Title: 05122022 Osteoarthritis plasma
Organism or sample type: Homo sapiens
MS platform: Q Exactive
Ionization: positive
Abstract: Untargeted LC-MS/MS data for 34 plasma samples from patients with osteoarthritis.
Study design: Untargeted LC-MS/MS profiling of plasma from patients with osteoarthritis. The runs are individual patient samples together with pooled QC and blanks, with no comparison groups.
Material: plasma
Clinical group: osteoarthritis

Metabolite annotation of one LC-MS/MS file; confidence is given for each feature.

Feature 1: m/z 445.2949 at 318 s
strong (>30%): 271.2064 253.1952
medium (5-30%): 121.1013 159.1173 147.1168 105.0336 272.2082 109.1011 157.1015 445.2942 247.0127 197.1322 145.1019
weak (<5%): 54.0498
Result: The ion is C27H41O5+. Class: Steroids and steroid derivatives. (p = 1.00).
Annotated peaks: 105.0336 C7H5O+ | 109.1011 C8H13+ | 121.1013 C9H13+ | 145.1019 C11H13+ | 147.1168 C11H15+ | 157.1015 C12H13+ | 159.1173 C12H15+ | 197.1322 C15H17+ | 253.1952 C19H25+ (loss of C8H16O5) | 271.2064 C19H27O+ (loss of C8H14O4) | 445.2942 C27H41O5+ precursor

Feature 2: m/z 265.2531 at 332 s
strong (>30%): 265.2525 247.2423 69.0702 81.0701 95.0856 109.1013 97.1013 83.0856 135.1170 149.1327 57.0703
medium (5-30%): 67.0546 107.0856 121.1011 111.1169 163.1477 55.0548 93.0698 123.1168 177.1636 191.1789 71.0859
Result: C18H34O2, seen as [M+H-H2O]+: FA 18:1. Belongs to fatty acid.
Annotated peaks: 55.0548 C4H7+ | 57.0703 C4H9+ | 67.0546 C5H7+ (loss of C13H26O) | 69.0702 C5H9+ (loss of C13H24O) | 71.0859 C5H11+ (loss of C13H22O) | 81.0701 C6H9+ (loss of C12H24O) | 83.0856 C6H11+ (loss of C12H22O) | 93.0698 C7H9+ (loss of C11H24O) | 95.0856 C7H11+ (loss of C11H22O) | 97.1013 C7H13+ (loss of C11H20O) | 107.0856 C8H11+ (loss of C10H22O) | 109.1013 C8H13+ (loss of C10H20O) | 111.1169 C8H15+ (loss of C10H18O) | 121.1011 C9H13+ (loss of C9H20O) | 123.1168 C9H15+ (loss of C9H18O) | 135.1170 C10H15+ (loss of C8H18O) | 149.1327 C11H17+ (loss of C7H16O) | 163.1477 C12H19+ (loss of C6H14O) | 177.1636 C13H21+ (loss of C5H12O) | 191.1789 C14H23+ (loss of C4H10O) | 247.2423 C18H31+ (loss of H2O) | 265.2525 C18H33O+ precursor

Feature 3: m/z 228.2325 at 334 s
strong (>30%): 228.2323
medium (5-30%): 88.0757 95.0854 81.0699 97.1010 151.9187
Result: Likely formula C14H29NO ([M+H]+, ion C14H30NO+). (p = 0.91).
Annotated peaks: 81.0699 C6H9+ (loss of C8H21NO) | 88.0757 C4H10NO+ (loss of C10H20) | 95.0854 C7H11+ (loss of C7H19NO) | 97.1010 C7H13+ (loss of C7H17NO) | 228.2323 C14H30NO+ precursor
Structure candidates for C14H29NO [M+H]+, most likely first: Tetradecanamide, CCCCCCCCCCCCCC(N)=O, p=0.44 | 3,3,5,5-tetramethyl-N-(2-methylpropoxy)cyclohexan-1-amine, CC(C)CONC1CC(C)(C)CC(C)(C)C1, p=0.03 | not listed, p=0.53

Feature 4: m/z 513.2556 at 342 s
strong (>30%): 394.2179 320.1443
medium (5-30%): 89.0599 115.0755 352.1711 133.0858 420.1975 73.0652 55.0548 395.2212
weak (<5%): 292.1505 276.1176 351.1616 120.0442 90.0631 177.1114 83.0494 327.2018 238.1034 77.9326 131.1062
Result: Likely formula C32H33FN2O3 ([M+H]+, ion C32H34FN2O3+). Class: Pyrroles. (p = 0.92).
Annotated peaks: 55.0548 C4H7+ | 73.0652 C4H9O+ | 115.0755 C6H11O2+
Structure candidates for C32H33FN2O3 [M+H]+, most likely first: COC(=O)CCCCn1c(-c2ccc(F)cc2)c(-c2ccccc2)c(C(=O)Nc2ccccc2)c1C(C)C (in silico), p=0.22 | not listed, p=0.78

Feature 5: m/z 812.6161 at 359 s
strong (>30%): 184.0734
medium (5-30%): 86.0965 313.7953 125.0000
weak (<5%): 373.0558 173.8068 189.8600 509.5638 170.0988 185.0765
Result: Lipid: PC 38:3 (C46H86NO8P, [M+H]+). Only the total of carbons and double bonds is known.
Annotated peaks: 86.0965 C5H12N+ | 125.0000 C2H6O4P+ | 184.0734 C5H15NO4P+
